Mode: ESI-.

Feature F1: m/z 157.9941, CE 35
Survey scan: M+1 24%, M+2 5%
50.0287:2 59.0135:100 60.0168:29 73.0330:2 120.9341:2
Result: Unassigned. RT = 971 s

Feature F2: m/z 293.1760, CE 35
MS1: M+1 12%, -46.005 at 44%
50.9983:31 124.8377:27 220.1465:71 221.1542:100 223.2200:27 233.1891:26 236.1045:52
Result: Ion formula C17H25O4-; adduct and structure open. Estimated probability 1.00. RT = 973 s.
Peaks: 220.1465 C14H20O2-•; 221.1542 C14H21O2- (C3H4O2 lost); 236.1045 C13H16O4-•

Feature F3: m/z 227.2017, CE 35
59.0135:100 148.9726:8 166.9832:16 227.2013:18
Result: C14H27O2-; most likely C14H28O2 as [M-H]-. No structure assigned. Class: Fatty Acyls. Estimated probability 0.94. RT = 975 s.
Chance of each structure for C14H28O2 [M-H]-: Dodecyl acetate, CCCCCCCCCCCCOC(C)=O (11%); Myristic acid, CCCCCCCCCCCCCC(=O)O (10%); none of these (79%)
Peaks: 59.0135 C2H3O2- (C12H24 lost); 227.2013 C14H27O2- (precursor)

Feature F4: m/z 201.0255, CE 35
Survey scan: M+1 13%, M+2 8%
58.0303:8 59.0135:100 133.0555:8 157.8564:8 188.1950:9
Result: Unknown. RT = 976 s

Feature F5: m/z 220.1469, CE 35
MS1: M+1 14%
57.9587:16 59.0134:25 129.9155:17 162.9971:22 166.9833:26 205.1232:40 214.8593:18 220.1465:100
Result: No confident match or formula. RT = 978 s

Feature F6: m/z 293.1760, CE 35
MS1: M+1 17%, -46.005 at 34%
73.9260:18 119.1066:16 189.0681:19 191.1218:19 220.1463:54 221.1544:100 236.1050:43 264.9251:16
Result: Ion formula C17H25O4-; adduct and structure open. Estimated probability 1.00. RT = 978 s.
Peaks: 119.1066 C6H15O2- (C11H10O2 lost); 220.1463 C14H20O2-•; 221.1544 C14H21O2- (C3H4O2 lost); 236.1050 C13H16O4-•

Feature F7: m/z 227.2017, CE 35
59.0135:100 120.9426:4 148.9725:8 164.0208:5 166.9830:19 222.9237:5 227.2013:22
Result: C14H27O2-; most likely C14H28O2 as [M-H]-. No structure assigned. Class: Fatty Acyls. Estimated probability 0.94. RT = 980 s.
Chance of each structure for C14H28O2 [M-H]-: Dodecyl acetate, CCCCCCCCCCCCOC(C)=O (11%); Myristic acid, CCCCCCCCCCCCCC(=O)O (10%); none of these (79%)
Peaks: 59.0135 C2H3O2- (C12H24 lost); 227.2013 C14H27O2- (precursor)

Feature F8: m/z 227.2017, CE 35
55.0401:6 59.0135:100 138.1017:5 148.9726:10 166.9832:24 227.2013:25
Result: C14H27O2-; most likely C14H28O2 as [M-H]-. No structure assigned. Class: Fatty Acyls. Estimated probability 0.94. RT = 985 s.
Chance of each structure for C14H28O2 [M-H]-: Dodecyl acetate, CCCCCCCCCCCCOC(C)=O (11%); Myristic acid, CCCCCCCCCCCCCC(=O)O (10%); none of these (79%)
Peaks: 59.0135 C2H3O2- (C12H24 lost); 227.2013 C14H27O2- (precursor)

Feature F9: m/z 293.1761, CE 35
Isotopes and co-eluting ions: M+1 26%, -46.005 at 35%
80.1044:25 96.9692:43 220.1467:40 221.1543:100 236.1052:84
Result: Ion formula C17H25O4-; adduct and structure open. Estimated probability 1.00. RT = 989 s.
Peaks: 220.1467 C14H20O2-•; 221.1543 C14H21O2- (C3H4O2 lost); 236.1052 C13H16O4-•

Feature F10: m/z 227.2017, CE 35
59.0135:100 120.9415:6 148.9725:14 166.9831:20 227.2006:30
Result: C14H27O2-; most likely C14H28O2 as [M-H]-. No structure assigned. Class: Fatty Acyls. Estimated probability 0.94. RT = 990 s.
Chance of each structure for C14H28O2 [M-H]-: Dodecyl acetate, CCCCCCCCCCCCOC(C)=O (11%); Myristic acid, CCCCCCCCCCCCCC(=O)O (10%); none of these (79%)
Peaks: 59.0135 C2H3O2- (C12H24 lost); 227.2006 C14H27O2- (precursor)

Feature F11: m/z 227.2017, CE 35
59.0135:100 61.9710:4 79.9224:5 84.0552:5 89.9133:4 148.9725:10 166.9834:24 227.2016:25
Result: C14H27O2-; most likely C14H28O2 as [M-H]-. No structure assigned. Class: Fatty Acyls. Estimated probability 0.94. RT = 995 s.
Chance of each structure for C14H28O2 [M-H]-: Dodecyl acetate, CCCCCCCCCCCCOC(C)=O (11%); Myristic acid, CCCCCCCCCCCCCC(=O)O (10%); none of these (79%)
Peaks: 59.0135 C2H3O2- (C12H24 lost); 227.2016 C14H27O2- (precursor)

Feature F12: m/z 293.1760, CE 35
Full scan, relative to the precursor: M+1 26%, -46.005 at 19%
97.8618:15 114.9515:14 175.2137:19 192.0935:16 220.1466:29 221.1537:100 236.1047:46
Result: Ion formula C17H25O4-; adduct and structure open. Estimated probability 1.00. RT = 996 s.
Peaks: 192.0935 C15H12-•; 220.1466 C14H20O2-•; 221.1537 C14H21O2- (C3H4O2 lost); 236.1047 C13H16O4-•

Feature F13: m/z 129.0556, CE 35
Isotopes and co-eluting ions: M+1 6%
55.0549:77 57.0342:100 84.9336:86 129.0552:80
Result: Ion formula C6H9O3-; adduct and structure open. Estimated probability 1.00. RT = 1001 s.
Peaks: 55.0549 C4H7- (C2H2O3 lost); 57.0342 C3H5O- (C3H4O2 lost); 129.0552 C6H9O3- (precursor)

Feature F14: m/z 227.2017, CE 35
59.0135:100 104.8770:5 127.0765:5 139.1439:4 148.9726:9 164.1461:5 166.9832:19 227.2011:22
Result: C14H27O2-; most likely C14H28O2 as [M-H]-. No structure assigned. Class: Fatty Acyls. Estimated probability 0.94. RT = 1001 s.
Chance of each structure for C14H28O2 [M-H]-: Dodecyl acetate, CCCCCCCCCCCCOC(C)=O (11%); Myristic acid, CCCCCCCCCCCCCC(=O)O (10%); none of these (79%)
Peaks: 59.0135 C2H3O2- (C12H24 lost); 127.0765 C7H11O2- (C7H16 lost); 227.2011 C14H27O2- (precursor)

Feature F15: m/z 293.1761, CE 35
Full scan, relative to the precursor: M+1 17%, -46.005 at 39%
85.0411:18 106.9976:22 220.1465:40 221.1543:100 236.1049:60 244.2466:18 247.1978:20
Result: Ion formula C17H25O4-; adduct and structure open. Estimated probability 1.00. RT = 1001 s.
Peaks: 220.1465 C14H20O2-•; 221.1543 C14H21O2- (C3H4O2 lost); 236.1049 C13H16O4-•

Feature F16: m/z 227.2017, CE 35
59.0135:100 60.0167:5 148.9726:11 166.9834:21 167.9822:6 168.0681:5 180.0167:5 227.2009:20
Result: C14H27O2-; most likely C14H28O2 as [M-H]-. No structure assigned. Class: Fatty Acyls. Estimated probability 0.93. RT = 1006 s.
Chance of each structure for C14H28O2 [M-H]-: Dodecyl acetate, CCCCCCCCCCCCOC(C)=O (11%); Myristic acid, CCCCCCCCCCCCCC(=O)O (10%); none of these (79%)
Peaks: 59.0135 C2H3O2- (C12H24 lost); 227.2009 C14H27O2- (precursor)

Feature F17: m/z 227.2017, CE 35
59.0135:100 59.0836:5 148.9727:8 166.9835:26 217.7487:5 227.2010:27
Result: C14H27O2-; most likely C14H28O2 as [M-H]-. No structure assigned. Class: Fatty Acyls. Estimated probability 0.94. RT = 1011 s.
Chance of each structure for C14H28O2 [M-H]-: Dodecyl acetate, CCCCCCCCCCCCOC(C)=O (11%); Myristic acid, CCCCCCCCCCCCCC(=O)O (10%); none of these (79%)
Peaks: 59.0135 C2H3O2- (C12H24 lost); 227.2010 C14H27O2- (precursor)

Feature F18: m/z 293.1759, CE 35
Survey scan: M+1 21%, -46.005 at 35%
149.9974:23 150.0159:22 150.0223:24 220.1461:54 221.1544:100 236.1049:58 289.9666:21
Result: Ion formula C17H25O4-; adduct and structure open. Estimated probability 1.00. RT = 1012 s.
Peaks: 220.1461 C14H20O2-•; 221.1544 C14H21O2- (C3H4O2 lost); 236.1049 C13H16O4-•

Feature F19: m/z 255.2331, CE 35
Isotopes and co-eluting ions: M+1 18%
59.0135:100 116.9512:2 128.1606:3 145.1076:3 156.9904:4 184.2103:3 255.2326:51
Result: C16H31O2-; most likely C16H32O2 as [M-H]-. No structure assigned. Class: Fatty Acyls. Estimated probability 0.94. RT = 1015 s.
Chance of each structure for C16H32O2 [M-H]-: Palmitic acid, CCCCCCCCCCCCCCCC(=O)O (30%); Tetradecyl acetate, CCCCCCCCCCCCCCOC(C)=O (7%); none of these (63%)
Peaks: 59.0135 C2H3O2- (C14H28 lost); 255.2326 C16H31O2- (precursor)

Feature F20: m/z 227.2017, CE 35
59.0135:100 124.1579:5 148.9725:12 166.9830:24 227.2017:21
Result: C14H27O2-; most likely C14H28O2 as [M-H]-. No structure assigned. Class: Fatty Acyls. Estimated probability 0.94. RT = 1016 s.
Chance of each structure for C14H28O2 [M-H]-: Dodecyl acetate, CCCCCCCCCCCCOC(C)=O (11%); Myristic acid, CCCCCCCCCCCCCC(=O)O (10%); none of these (79%)
Peaks: 59.0135 C2H3O2- (C12H24 lost); 227.2017 C14H27O2- (precursor)

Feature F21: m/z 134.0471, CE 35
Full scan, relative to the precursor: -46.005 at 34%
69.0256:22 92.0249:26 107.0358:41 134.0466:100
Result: Ion formula C5H4N5-; adduct and structure open. Estimated probability 0.99. RT = 1021 s.
Peaks: 92.0249 C4H2N3- (CH2N2 lost); 107.0358 C4H3N4- (HCN lost); 134.0466 C5H4N5- (precursor)

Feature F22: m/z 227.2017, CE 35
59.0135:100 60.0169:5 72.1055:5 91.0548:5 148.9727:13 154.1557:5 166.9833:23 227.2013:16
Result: C14H27O2-; most likely C14H28O2 as [M-H]-. No structure assigned. Class: Fatty Acyls. Estimated probability 0.94. RT = 1022 s.
Chance of each structure for C14H28O2 [M-H]-: Dodecyl acetate, CCCCCCCCCCCCOC(C)=O (11%); Myristic acid, CCCCCCCCCCCCCC(=O)O (10%); none of these (79%)
Peaks: 59.0135 C2H3O2- (C12H24 lost); 91.0548 C7H7- (C7H20O2 lost); 227.2013 C14H27O2- (precursor)

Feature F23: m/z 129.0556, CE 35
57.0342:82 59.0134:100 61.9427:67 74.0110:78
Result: Ion formula C6H9O3-; adduct and structure open. Estimated probability 0.93. RT = 1022 s.
Peaks: 57.0342 C3H5O- (C3H4O2 lost); 59.0134 C2H3O2- (C4H6O lost)

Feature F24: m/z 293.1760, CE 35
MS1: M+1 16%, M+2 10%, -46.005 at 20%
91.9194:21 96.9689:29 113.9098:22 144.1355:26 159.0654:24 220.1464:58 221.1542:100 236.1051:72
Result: Ion formula C17H25O4-; adduct and structure open. Estimated probability 1.00. RT = 1022 s.
Peaks: 159.0654 C7H11O4- (C10H14 lost); 220.1464 C14H20O2-•; 221.1542 C14H21O2- (C3H4O2 lost); 236.1051 C13H16O4-•

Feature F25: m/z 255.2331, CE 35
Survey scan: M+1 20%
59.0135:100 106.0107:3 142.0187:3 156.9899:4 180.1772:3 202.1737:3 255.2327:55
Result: C16H31O2-; most likely C16H32O2 as [M-H]-. No structure assigned. Estimated probability 0.94. RT = 1025 s.
Chance of each structure for C16H32O2 [M-H]-: Tetradecyl acetate, CCCCCCCCCCCCCCOC(C)=O (15%); none of these (85%)
Peaks: 59.0135 C2H3O2- (C14H28 lost); 255.2327 C16H31O2- (precursor)

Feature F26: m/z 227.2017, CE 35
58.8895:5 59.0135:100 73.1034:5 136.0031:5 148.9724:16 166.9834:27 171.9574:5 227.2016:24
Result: C14H27O2-; most likely C14H28O2 as [M-H]-. No structure assigned. Class: Fatty Acyls. Estimated probability 0.94. RT = 1027 s.
Chance of each structure for C14H28O2 [M-H]-: Dodecyl acetate, CCCCCCCCCCCCOC(C)=O (11%); Myristic acid, CCCCCCCCCCCCCC(=O)O (10%); none of these (79%)
Peaks: 59.0135 C2H3O2- (C12H24 lost); 227.2016 C14H27O2- (precursor)

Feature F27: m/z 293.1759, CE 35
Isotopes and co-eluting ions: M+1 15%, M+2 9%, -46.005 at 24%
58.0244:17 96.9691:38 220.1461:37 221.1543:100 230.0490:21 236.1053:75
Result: Ion formula C17H25O4-; adduct and structure open. Estimated probability 1.00. RT = 1028 s.
Peaks: 220.1461 C14H20O2-•; 221.1543 C14H21O2- (C3H4O2 lost); 236.1053 C13H16O4-•

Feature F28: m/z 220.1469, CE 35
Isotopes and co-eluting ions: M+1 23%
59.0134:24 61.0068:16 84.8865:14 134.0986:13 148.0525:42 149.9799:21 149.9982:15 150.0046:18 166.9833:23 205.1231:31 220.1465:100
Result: Unknown. RT = 1030 s

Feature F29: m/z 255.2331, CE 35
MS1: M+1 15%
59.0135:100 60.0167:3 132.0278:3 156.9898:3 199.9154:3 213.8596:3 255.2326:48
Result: C16H31O2-; most likely C16H32O2 as [M-H]-. No structure assigned. Class: Fatty Acyls. Estimated probability 0.94. RT = 1030 s.
Chance of each structure for C16H32O2 [M-H]-: Palmitic acid, CCCCCCCCCCCCCCCC(=O)O (30%); Tetradecyl acetate, CCCCCCCCCCCCCCOC(C)=O (7%); none of these (63%)
Peaks: 59.0135 C2H3O2- (C14H28 lost); 255.2326 C16H31O2- (precursor)

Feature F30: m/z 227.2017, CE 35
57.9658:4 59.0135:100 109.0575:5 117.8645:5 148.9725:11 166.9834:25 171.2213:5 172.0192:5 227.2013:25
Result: C14H27O2-; most likely C14H28O2 as [M-H]-. No structure assigned. Class: Fatty Acyls. Estimated probability 0.93. RT = 1033 s.
Chance of each structure for C14H28O2 [M-H]-: Dodecyl acetate, CCCCCCCCCCCCOC(C)=O (11%); Myristic acid, CCCCCCCCCCCCCC(=O)O (10%); none of these (79%)
Peaks: 59.0135 C2H3O2- (C12H24 lost); 227.2013 C14H27O2- (precursor)

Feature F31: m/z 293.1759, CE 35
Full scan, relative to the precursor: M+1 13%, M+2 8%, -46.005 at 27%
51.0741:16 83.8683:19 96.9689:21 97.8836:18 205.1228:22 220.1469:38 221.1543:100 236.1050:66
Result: Ion formula C17H25O4-; adduct and structure open. Estimated probability 1.00. RT = 1035 s.
Peaks: 205.1228 C13H17O2- (C4H8O2 lost); 220.1469 C14H20O2-•; 221.1543 C14H21O2- (C3H4O2 lost); 236.1050 C13H16O4-•

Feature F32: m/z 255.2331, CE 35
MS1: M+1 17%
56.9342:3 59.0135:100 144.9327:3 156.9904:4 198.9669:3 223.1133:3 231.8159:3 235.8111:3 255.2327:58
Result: C16H31O2-; most likely C16H32O2 as [M-H]-. No structure assigned. Estimated probability 0.90. RT = 1036 s.
Chance of each structure for C16H32O2 [M-H]-: Tetradecyl acetate, CCCCCCCCCCCCCCOC(C)=O (13%); none of these (87%)
Peaks: 59.0135 C2H3O2- (C14H28 lost); 255.2327 C16H31O2- (precursor)

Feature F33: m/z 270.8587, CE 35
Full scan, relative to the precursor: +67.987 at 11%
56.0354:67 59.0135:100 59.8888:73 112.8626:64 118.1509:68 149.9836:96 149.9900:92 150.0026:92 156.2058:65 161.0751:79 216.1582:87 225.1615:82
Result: Not annotated. RT = 1039 s

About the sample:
Organism: Vibrio cholerae
Instrument: Thermo Fusion Orbitrap
Genotype: wild type
Material: bacterial cells
Strain: N16961 background
Method: hilic neg
Run details: sample source: Bacterial origin
Dataset: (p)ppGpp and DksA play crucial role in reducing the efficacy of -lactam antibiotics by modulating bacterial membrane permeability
